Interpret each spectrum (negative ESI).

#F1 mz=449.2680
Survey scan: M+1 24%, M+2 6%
HIGH [50-100%]: 281.249 [C18H33O2- (loss of C4H9O5P)] | LOW [0-15%]: 167.010 [C4H8O5P-]
C22H42O7P-; most likely C22H43O7P as [M-H]-. No structure assigned. Class: Glycerophospholipids. Estimated probability 0.99. RT 9.0 min. Energy setting: 30.
Structure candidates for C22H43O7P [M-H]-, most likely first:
  CCCCCCCCC=CCCCCCCCC(=O)OCC(O)COP(=O)(O)OC, p=0.47
  CCCCCCCCC=CCCCCCCCC(=O)OC(CO)COP(=O)(O)OC, p=0.17
  (2-methoxy-3-phosphonooxypropyl) (Z)-octadec-9-enoate, CCCCCCCCC=CCCCCCCCC(=O)OCC(COP(=O)(O)O)OC, p=0.04
  not listed, p=0.32

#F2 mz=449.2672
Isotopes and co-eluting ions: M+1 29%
HIGH [50-100%]: 281.249 [C18H33O2- (loss of C4H9O5P)] | MID [15-50%]: 185.022 [C4H10O6P-] | LOW [0-15%]: 110.983
C22H42O7P-; most likely C22H43O7P as [M-H]-. No structure assigned. Class: Glycerophospholipids. Estimated probability 0.99. RT 9.2 min. Energy setting: 30.
Structure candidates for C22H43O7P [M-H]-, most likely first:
  CCCCCCCCC=CCCCCCCCC(=O)OCC(O)COP(=O)(O)OC, p=0.47
  CCCCCCCCC=CCCCCCCCC(=O)OC(CO)COP(=O)(O)OC, p=0.17
  (2-methoxy-3-phosphonooxypropyl) (Z)-octadec-9-enoate, CCCCCCCCC=CCCCCCCCC(=O)OCC(COP(=O)(O)O)OC, p=0.04
  not listed, p=0.32

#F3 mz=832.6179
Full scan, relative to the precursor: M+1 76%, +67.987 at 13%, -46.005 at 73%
HIGH [50-100%]: 786.611 [C44H84NO10- (loss of CH2O2)] | MID [15-50%]: 382.334 [C23H44NO3-] | LOW [0-15%]: 119.033 179.056 [C6H11O6-] 327.289 [C20H39O3-]
The ion is C45H86NO12-. Class: Fatty Acyls. Estimated probability 1.00. RT 10.2 min. Energy setting: 30.

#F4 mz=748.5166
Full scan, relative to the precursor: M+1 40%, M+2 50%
HIGH [50-100%]: 712.539 [C40H74NO9- (loss of HCl)] | MID [15-50%]: 179.054 532.474 [C34H62NO3-] 748.514 [C40H75ClNO9- (precursor)] | LOW [0-15%]: 550.481 [C34H64NO4- (loss of C6H11ClO5)]
C40H75ClNO9-; most likely C40H75NO9 as [M+Cl]-. No structure assigned. Class: Sphingolipids. Estimated probability 0.97. RT 10.6 min. Energy setting: 30.

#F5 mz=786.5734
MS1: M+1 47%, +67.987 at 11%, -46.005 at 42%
HIGH [50-100%]: 740.571 [C42H78NO9- (loss of CH2O2)] | MID [15-50%]: 560.508 | LOW [0-15%]: 113.025 [C5H5O3-] 578.512 [C36H68NO4-]
The ion is C43H80NO11-. Class: Sphingolipids. Estimated probability 1.00. RT 8.8 min. Energy setting: 30.

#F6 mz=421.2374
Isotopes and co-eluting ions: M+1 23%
HIGH [50-100%]: 185.022 [C4H10O6P-] | MID [15-50%]: 110.985 [CH4O4P-] 253.216 [C16H29O2- (loss of C4H9O5P)] | LOW [0-15%]: 152.995 [C3H6O5P-] 167.010
C20H38O7P-; most likely C20H39O7P as [M-H]-. No structure assigned. Class: Glycerophospholipids. Estimated probability 0.92. RT 8.4 min. Energy setting: 30.
Structure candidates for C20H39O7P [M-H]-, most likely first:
  CCCCCCC=CCCCCCCCC(=O)OCC(O)COP(=O)(O)OC (in silico), p=0.17
  not listed, p=0.83

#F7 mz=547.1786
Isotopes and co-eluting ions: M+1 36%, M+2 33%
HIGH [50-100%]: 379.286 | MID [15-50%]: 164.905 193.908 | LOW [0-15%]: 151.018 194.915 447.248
No confident match or formula. RT 8.2 min. Energy setting: 30.

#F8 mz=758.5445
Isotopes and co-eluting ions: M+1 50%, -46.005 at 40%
HIGH [50-100%]: 712.539 [C40H74NO9- (loss of CH2O2)] | MID [15-50%]: 532.472 [C34H62NO3-] 550.483 [C34H64NO4-] | LOW [0-15%]: 119.034 179.056 [C6H11O6-]
The ion is C41H76NO11-. Class: Sphingolipids. Estimated probability 1.00. RT 10.2 min. Energy setting: 30.

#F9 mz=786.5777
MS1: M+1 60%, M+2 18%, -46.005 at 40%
HIGH [50-100%]: 740.568 [C42H78NO9- (loss of CH2O2)] | MID [15-50%]: 560.507 [C36H66NO3-] | LOW [0-15%]: 113.024 [C5H5O3-] 143.035 179.055 [C6H11O6-] 578.513 [C36H68NO4-] 740.757
The ion is C43H80NO11-. Class: Sphingolipids. Estimated probability 1.00. RT 8.7 min. Energy setting: 30.

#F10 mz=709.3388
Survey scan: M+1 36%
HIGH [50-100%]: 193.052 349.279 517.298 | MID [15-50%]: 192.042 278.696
Unknown. RT 9.2 min. Energy setting: 30.

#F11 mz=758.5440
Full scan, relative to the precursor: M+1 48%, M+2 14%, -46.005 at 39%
HIGH [50-100%]: 712.540 [C40H74NO9- (loss of CH2O2)] | MID [15-50%]: 532.474 [C34H62NO3-] | LOW [0-15%]: 113.023 119.035 [C4H7O4-] 161.045 179.056 [C6H11O6-] 550.485 [C34H64NO4-]
The ion is C41H76NO11-. Class: Sphingolipids. Estimated probability 1.00. RT 10.6 min. Energy setting: 30.

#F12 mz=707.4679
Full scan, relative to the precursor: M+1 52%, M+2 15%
HIGH [50-100%]: 277.217 [C18H29O2-] 279.234 [C18H31O2-] | MID [15-50%]: 707.471 [C40H68O8P- (precursor)] | LOW [0-15%]: 277.271 277.928
C40H68O8P-; most likely C40H69O8P as [M-H]-. No structure assigned. Class: Glycerophospholipids. Estimated probability 0.92. RT 8.5 min. Energy setting: 30.
Structure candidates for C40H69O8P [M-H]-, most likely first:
  CCC=CCC=CCC=CCCCCCCCC(=O)OC(COC(=O)CCCCCCCC=CCC=CCCCCC)COP(=O)(O)OC, p=0.30
  CCC=CCC=CCC=CCCCCCCCC(=O)OC(COC(=O)CCCCCCCC=CCC=CCCCC)COP(=O)(O)OCC, p=0.13
  not listed, p=0.57

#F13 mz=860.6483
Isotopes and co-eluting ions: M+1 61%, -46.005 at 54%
HIGH [50-100%]: 814.644 [C46H88NO10- (loss of CH2O2)] | LOW [0-15%]: 143.035 [C6H7O4-] 410.364 [C25H48NO3-] 644.153
The ion is C47H90NO12-. Class: Sphingolipids. Estimated probability 0.91. RT 10.4 min. Energy setting: 30.

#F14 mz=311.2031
HIGH [50-100%]: 149.097 [C10H13O- (loss of C11H14O)] | LOW [0-15%]: 134.072 183.013
C21H27O2-; most likely C21H28O2 as [M-H]-. No structure assigned. Class: Benzene and substituted derivatives. Estimated probability 1.00. RT 10.2 min. Energy setting: 30.
Structure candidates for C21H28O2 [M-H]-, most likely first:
  2-[(3,5-diethyl-2-hydroxyphenyl)methyl]-4,6-diethylphenol, CCc1cc(CC)c(O)c(Cc2cc(CC)cc(CC)c2O)c1, p=0.13
  4-tert-butyl-2-[(5-tert-butyl-2-hydroxyphenyl)methyl]phenol, CC(C)(C)c1ccc(O)c(Cc2cc(C(C)(C)C)ccc2O)c1, p=0.06
  Cc1ccc(C(C)C)c(O)c1Cc1c(C)ccc(C(C)C)c1O, p=0.05
  not listed, p=0.76

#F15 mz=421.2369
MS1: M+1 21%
HIGH [50-100%]: 185.022 [C4H10O6P-] | MID [15-50%]: 110.985 [CH4O4P-] 167.012 [C4H8O5P-] | LOW [0-15%]: 152.996 [C3H6O5P-] 253.217 [C16H29O2- (loss of C4H9O5P)]
C20H38O7P-; most likely C20H39O7P as [M-H]-. No structure assigned. Class: Glycerophospholipids. Estimated probability 0.91. RT 8.3 min. Energy setting: 30.
Structure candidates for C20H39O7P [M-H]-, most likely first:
  CCCCCCC=CCCCCCCCC(=O)OCC(O)COP(=O)(O)OC (in silico), p=0.17
  not listed, p=0.83

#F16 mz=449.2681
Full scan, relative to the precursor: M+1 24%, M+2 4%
HIGH [50-100%]: 281.249 [C18H33O2- (loss of C4H9O5P)] | LOW [0-15%]: 167.011 [C4H8O5P-] 281.354
C22H42O7P-; most likely C22H43O7P as [M-H]-. No structure assigned. Class: Glycerophospholipids. Estimated probability 0.99. RT 8.8 min. Energy setting: 30.
Structure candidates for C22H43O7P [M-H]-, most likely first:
  CCCCCCCCC=CCCCCCCCC(=O)OCC(O)COP(=O)(O)OC, p=0.47
  CCCCCCCCC=CCCCCCCCC(=O)OC(CO)COP(=O)(O)OC, p=0.17
  (2-methoxy-3-phosphonooxypropyl) (Z)-octadec-9-enoate, CCCCCCCCC=CCCCCCCCC(=O)OCC(COP(=O)(O)O)OC, p=0.04
  not listed, p=0.32

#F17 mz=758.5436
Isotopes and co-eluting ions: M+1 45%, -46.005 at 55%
HIGH [50-100%]: 712.537 [C40H74NO9- (loss of CH2O2)] | MID [15-50%]: 119.034 [C4H7O4-] 179.058 [C9H9NO3-•] 532.478
The ion is C41H76NO11-. Class: Sphingolipids. Estimated probability 1.00. RT 10.8 min. Energy setting: 30.

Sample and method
Species: Ipomoea batatas
MS platform: Shimadzu LCMS-9030
Method: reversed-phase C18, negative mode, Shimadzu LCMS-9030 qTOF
Material: leaves
Extract: 80% methanol
Strain: Jane
Run details: number: 3; chromatography: Reversed phase; Shim pack Velox C18 (100 x 2.1 mm, 2.7 um)
Title: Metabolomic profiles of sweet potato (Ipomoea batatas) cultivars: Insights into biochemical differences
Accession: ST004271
